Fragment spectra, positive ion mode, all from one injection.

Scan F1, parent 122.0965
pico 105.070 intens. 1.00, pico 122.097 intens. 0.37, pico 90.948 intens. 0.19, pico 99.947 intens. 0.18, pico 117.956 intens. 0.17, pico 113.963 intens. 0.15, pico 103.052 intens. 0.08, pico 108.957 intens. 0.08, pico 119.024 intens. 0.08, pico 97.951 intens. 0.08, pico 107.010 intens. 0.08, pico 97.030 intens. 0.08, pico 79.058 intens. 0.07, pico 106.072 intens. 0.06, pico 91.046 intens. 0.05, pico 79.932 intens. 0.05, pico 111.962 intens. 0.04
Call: Composition C8H12N+; not identified further. Class: Benzene and substituted derivatives. Estimated probability 0.98. tR 629 s.
Annotated peaks: m/z 105.070 C8H9+ (loss of NH3); m/z 122.097 C8H12N+ precursor

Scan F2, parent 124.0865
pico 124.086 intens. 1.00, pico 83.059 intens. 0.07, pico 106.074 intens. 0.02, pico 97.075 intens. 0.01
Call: Composition C6H10N3+; not identified further. Estimated probability 1.00. tR 419 s.
Annotated peaks: m/z 83.059 C4H7N2+ (loss of C2H3N); m/z 97.075 C5H9N2+ (loss of HCN); m/z 124.086 C6H10N3+ precursor

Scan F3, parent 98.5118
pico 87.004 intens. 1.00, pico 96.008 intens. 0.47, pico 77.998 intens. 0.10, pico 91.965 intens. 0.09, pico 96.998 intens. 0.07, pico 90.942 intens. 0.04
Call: No confident match or formula. tR 688 s.

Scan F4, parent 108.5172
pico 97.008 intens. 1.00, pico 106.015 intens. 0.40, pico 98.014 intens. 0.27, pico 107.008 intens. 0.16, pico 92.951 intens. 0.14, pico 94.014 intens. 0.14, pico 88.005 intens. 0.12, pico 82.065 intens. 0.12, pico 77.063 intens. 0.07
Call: No confident match or formula. tR 726 s.

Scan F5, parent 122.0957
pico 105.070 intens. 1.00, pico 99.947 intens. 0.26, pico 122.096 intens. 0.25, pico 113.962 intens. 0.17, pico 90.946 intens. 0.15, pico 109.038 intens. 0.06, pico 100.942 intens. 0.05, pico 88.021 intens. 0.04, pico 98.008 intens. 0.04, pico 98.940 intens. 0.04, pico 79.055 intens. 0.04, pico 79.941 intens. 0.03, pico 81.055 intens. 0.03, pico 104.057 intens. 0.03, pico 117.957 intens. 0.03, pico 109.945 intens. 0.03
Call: Composition C8H12N+; not identified further. Class: Benzene and substituted derivatives. Estimated probability 0.98. tR 761 s.
Annotated peaks: m/z 105.070 C8H9+ (loss of NH3); m/z 122.096 C8H12N+ precursor

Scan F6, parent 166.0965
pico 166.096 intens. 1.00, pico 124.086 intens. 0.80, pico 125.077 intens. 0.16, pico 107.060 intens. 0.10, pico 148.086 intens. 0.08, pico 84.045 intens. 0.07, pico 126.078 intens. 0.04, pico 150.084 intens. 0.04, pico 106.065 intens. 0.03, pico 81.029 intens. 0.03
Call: Likely formula C8H11N3O ([M+H]+, ion C8H12N3O+). Class: Organonitrogen compounds. Estimated probability 0.95. tR 480 s.
Annotated peaks: m/z 84.045 C4H6NO+ (loss of C4H6N2); m/z 106.065 C7H8N+ (loss of CH4N2O); m/z 107.060 C6H7N2+ (loss of C2H5NO); m/z 124.086 C6H10N3+ (loss of C2H2O); m/z 148.086 C8H10N3+ (loss of H2O); m/z 166.096 C8H12N3O+ precursor
Ranked candidates for C8H11N3O [M+H]+: N-(2,5-dimethylpyrimidin-4-yl)acetamide, CC(=O)Nc1nc(C)ncc1C (in silico), p=8%; N-(2,6-dimethylpyrimidin-4-yl)acetamide, CC(=O)Nc1cc(C)nc(C)n1 (in silico), p=6%; N-(4,6-dimethylpyrimidin-2-yl)acetamide, CC(=O)Nc1nc(C)cc(C)n1, p=6%; not listed, p=80%

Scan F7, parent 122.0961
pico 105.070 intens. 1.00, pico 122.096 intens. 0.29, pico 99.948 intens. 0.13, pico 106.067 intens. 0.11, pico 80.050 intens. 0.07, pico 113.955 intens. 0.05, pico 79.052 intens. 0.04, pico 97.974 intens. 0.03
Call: Composition C8H12N+; not identified further. Class: Benzene and substituted derivatives. Estimated probability 0.99. tR 664 s.
Annotated peaks: m/z 80.050 C5H6N+ (loss of C3H6); m/z 105.070 C8H9+ (loss of NH3); m/z 122.096 C8H12N+ precursor

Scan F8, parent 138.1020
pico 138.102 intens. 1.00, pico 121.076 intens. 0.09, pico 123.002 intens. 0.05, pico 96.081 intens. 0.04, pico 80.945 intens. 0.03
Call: Likely formula C7H11N3 ([M+H]+, ion C7H12N3+). Estimated probability 0.92. tR 561 s.
Annotated peaks: m/z 96.081 C6H10N+ (loss of CH2N2); m/z 121.076 C7H9N2+ (loss of NH3); m/z 138.102 C7H12N3+ precursor
Ranked candidates for C7H11N3 [M+H]+: 3-(2-iminoethylidene)penta-1,4-diene-1,5-diamine, N=CC=C(C=CN)C=CN, p=9%; (2-aminophenyl)methanediamine, Nc1ccccc1C(N)N, p=5%; 1,5-dimethylpyrrole-2-carboximidamide, Cc1ccc(C(=N)N)n1C, p=5%; not listed, p=81%

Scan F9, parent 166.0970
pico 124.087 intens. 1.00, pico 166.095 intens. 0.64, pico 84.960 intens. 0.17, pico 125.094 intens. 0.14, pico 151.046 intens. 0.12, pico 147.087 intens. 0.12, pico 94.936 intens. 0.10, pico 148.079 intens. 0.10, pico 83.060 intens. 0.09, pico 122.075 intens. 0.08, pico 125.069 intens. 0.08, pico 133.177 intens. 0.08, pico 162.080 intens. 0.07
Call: Likely formula C8H11N3O ([M+H]+, ion C8H12N3O+). Class: Organonitrogen compounds. Estimated probability 0.92. tR 350 s.
Annotated peaks: m/z 83.060 C4H7N2+ (loss of C4H5NO); m/z 124.087 C6H10N3+ (loss of C2H2O); m/z 125.069 C6H9N2O+ (loss of C2H3N); m/z 166.095 C8H12N3O+ precursor

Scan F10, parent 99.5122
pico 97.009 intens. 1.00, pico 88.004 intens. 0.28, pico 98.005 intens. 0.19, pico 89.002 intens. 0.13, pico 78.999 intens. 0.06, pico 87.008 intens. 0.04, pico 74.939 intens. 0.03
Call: No annotation. tR 723 s.

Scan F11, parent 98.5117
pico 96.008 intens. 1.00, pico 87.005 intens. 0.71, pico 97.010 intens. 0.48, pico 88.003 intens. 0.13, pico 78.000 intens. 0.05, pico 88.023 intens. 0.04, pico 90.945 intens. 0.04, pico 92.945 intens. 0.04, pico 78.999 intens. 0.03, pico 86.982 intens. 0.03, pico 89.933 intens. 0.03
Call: No annotation. tR 604 s.

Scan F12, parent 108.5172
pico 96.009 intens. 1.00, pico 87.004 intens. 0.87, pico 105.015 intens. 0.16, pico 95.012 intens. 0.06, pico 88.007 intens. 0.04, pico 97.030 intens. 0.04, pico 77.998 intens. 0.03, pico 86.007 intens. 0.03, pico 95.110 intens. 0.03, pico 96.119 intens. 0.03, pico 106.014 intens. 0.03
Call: No confident match or formula. tR 683 s.

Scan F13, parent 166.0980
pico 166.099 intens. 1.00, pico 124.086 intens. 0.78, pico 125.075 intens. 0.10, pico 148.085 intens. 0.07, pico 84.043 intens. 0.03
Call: Likely formula C8H11N3O ([M+H]+, ion C8H12N3O+). Class: Organonitrogen compounds. Estimated probability 0.97. tR 544 s.
Annotated peaks: m/z 124.086 C6H10N3+ (loss of C2H2O); m/z 148.085 C8H10N3+ (loss of H2O); m/z 166.099 C8H12N3O+ precursor
Ranked candidates for C8H11N3O [M+H]+: N-(4,6-dimethylpyrimidin-2-yl)acetamide, CC(=O)Nc1nc(C)cc(C)n1, p=5%; N-(2,5-dimethylpyrimidin-4-yl)acetamide, CC(=O)Nc1nc(C)ncc1C (in silico), p=5%; not listed, p=90%

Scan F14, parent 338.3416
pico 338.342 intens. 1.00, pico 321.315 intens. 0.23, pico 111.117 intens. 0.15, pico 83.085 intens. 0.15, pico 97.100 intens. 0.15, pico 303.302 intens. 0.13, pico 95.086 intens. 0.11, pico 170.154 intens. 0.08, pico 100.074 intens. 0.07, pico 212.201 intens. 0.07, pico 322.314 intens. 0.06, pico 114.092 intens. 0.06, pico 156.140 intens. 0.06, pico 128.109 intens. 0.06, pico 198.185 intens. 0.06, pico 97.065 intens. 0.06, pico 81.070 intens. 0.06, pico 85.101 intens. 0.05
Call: Likely formula C22H43NO ([M+H]+, ion C22H44NO+). Class: Fatty Acyls. Estimated probability 0.95. tR 470 s.
Annotated peaks: m/z 81.070 C6H9+; m/z 83.085 C6H11+; m/z 85.101 C6H13+; m/z 95.086 C7H11+; m/z 97.065 C6H9O+; m/z 97.100 C7H13+; m/z 111.117 C8H15+; m/z 114.092 C6H12NO+; m/z 170.154 C10H20NO+; m/z 198.185 C12H24NO+; m/z 212.201 C13H26NO+; m/z 303.302 C22H39+ (loss of H2O + NH3); m/z 321.315 C22H41O+ (loss of NH3); m/z 338.342 C22H44NO+ precursor

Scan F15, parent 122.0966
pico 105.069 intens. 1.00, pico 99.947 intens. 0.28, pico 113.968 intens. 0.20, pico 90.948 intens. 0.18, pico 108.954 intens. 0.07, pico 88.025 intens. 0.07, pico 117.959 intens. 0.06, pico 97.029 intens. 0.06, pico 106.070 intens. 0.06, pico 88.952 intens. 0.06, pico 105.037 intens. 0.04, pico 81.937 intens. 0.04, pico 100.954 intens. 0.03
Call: Composition C8H12N+; not identified further. Class: Benzene and substituted derivatives. Estimated probability 0.98. tR 773 s.
Annotated peaks: m/z 105.069 C8H9+ (loss of NH3)

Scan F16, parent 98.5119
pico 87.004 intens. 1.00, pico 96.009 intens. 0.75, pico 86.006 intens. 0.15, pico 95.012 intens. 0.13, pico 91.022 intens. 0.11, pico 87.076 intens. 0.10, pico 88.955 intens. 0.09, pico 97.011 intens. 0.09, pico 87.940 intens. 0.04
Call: No annotation. tR 652 s.

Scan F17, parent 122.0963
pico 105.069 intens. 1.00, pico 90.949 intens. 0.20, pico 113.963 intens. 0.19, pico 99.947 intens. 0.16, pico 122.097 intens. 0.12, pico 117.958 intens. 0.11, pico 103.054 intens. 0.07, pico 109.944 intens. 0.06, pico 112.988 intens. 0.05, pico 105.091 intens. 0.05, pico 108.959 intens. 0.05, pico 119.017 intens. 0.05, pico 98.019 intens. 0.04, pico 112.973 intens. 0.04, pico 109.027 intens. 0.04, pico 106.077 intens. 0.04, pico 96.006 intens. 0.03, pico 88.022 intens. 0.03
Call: Composition C8H12N+; not identified further. Class: Benzene and substituted derivatives. Estimated probability 0.98. tR 628 s.
Annotated peaks: m/z 105.069 C8H9+ (loss of NH3); m/z 122.097 C8H12N+ precursor

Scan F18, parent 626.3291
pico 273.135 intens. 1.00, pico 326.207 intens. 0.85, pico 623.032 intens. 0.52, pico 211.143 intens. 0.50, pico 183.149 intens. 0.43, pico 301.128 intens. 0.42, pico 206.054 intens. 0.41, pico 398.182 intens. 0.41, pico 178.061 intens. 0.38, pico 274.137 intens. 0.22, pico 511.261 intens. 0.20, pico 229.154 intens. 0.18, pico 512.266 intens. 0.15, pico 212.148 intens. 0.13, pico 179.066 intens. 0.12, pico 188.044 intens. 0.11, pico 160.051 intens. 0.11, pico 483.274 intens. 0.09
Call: Likely formula C31H43N7O7 ([M+H]+, ion C31H44N7O7+). Class: Carboxylic acids and derivatives. Estimated probability 0.93. tR 190 s.
Annotated peaks: m/z 160.051 C8H6N3O+; m/z 178.061 C8H8N3O2+; m/z 183.149 C10H19N2O+; m/z 188.044 C9H6N3O2+; m/z 211.143 C11H19N2O2+; m/z 229.154 C11H21N2O3+; m/z 398.182 C20H24N5O4+; m/z 511.261 C26H35N6O5+

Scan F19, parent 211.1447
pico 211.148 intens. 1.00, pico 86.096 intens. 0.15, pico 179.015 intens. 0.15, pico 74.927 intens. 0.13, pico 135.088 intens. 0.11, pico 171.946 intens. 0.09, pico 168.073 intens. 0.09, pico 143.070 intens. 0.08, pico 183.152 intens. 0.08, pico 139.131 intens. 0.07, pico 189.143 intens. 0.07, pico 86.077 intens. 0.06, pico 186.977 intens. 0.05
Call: Unassigned. tR 328 s.

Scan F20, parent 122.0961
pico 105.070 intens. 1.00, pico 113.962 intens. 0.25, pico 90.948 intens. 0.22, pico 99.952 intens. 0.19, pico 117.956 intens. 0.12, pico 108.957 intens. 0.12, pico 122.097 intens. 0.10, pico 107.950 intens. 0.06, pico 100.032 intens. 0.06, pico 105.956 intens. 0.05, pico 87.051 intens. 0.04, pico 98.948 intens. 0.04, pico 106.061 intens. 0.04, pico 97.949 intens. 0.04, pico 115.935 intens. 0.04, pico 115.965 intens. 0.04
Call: Composition C8H12N+; not identified further. Class: Benzene and substituted derivatives. Estimated probability 0.98. tR 623 s.
Annotated peaks: m/z 105.070 C8H9+ (loss of NH3); m/z 122.097 C8H12N+ precursor

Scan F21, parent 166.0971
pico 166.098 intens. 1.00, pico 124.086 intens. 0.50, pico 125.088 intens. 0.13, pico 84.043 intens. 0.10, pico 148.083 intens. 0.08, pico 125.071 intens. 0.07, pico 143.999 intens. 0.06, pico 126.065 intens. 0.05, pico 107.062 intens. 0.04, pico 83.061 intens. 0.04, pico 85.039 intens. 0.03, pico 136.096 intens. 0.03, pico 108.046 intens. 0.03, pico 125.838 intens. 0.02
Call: Likely formula C8H11N3O ([M+H]+, ion C8H12N3O+). Class: Organonitrogen compounds. Estimated probability 0.95. tR 720 s.
Annotated peaks: m/z 83.061 C4H7N2+ (loss of C4H5NO); m/z 84.043 C4H6NO+ (loss of C4H6N2); m/z 85.039 C3H5N2O+ (loss of C5H7N); m/z 124.086 C6H10N3+ (loss of C2H2O); m/z 125.071 C6H9N2O+ (loss of C2H3N); m/z 126.065 C5H8N3O+ (loss of C3H4); m/z 166.098 C8H12N3O+ precursor
Ranked candidates for C8H11N3O [M+H]+: N-(4,6-dimethylpyrimidin-2-yl)acetamide, CC(=O)Nc1nc(C)cc(C)n1, p=5%; N-(2,5-dimethylpyrimidin-4-yl)acetamide, CC(=O)Nc1nc(C)ncc1C (in silico), p=5%; not listed, p=90%

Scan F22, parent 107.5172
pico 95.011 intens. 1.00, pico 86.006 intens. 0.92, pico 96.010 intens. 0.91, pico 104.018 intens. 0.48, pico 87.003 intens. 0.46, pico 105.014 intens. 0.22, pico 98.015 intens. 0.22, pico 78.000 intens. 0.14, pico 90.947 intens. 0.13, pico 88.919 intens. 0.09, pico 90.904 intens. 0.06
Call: Unassigned. tR 612 s.

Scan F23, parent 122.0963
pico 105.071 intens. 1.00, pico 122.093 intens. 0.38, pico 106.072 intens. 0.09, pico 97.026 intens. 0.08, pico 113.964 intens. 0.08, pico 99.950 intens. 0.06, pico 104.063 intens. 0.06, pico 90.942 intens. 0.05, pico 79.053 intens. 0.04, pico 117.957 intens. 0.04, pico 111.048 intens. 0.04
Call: Composition C8H12N+; not identified further. Class: Benzene and substituted derivatives. Estimated probability 1.00. tR 665 s.
Annotated peaks: m/z 79.053 C6H7+ (loss of C2H5N); m/z 105.071 C8H9+ (loss of NH3)

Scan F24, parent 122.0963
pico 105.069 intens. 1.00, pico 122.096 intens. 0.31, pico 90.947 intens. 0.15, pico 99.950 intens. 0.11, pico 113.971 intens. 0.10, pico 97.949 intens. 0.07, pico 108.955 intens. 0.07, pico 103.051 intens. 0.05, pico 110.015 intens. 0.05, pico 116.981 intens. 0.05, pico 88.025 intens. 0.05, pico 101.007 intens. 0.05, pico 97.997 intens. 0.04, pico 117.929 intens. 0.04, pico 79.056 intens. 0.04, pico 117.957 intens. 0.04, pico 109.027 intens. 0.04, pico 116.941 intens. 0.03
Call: Composition C8H12N+; not identified further. Class: Benzene and substituted derivatives. Estimated probability 0.98. tR 626 s.
Annotated peaks: m/z 105.069 C8H9+ (loss of NH3); m/z 122.096 C8H12N+ precursor

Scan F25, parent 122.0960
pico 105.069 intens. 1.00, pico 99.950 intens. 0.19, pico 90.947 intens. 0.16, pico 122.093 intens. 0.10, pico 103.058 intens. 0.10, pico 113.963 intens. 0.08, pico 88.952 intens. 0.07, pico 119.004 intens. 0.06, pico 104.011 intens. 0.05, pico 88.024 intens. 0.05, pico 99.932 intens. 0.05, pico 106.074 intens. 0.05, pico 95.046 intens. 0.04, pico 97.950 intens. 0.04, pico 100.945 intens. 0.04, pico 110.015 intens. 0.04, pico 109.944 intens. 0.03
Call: Composition C8H12N+; not identified further. Class: Benzene and substituted derivatives. Estimated probability 0.98. tR 778 s.
Annotated peaks: m/z 105.069 C8H9+ (loss of NH3)

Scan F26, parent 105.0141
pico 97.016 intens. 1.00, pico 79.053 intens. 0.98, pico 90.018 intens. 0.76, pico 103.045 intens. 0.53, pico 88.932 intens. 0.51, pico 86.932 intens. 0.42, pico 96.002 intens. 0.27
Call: Unknown. tR 617 s.

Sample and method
Study organism: Escherichia coli
Instrument: maXis 4G
Preparation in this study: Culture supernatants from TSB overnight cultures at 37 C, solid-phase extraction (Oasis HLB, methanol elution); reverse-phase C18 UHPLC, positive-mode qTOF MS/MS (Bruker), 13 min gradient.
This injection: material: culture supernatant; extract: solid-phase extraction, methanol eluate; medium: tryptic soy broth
Data set: AMG Bloom Attack
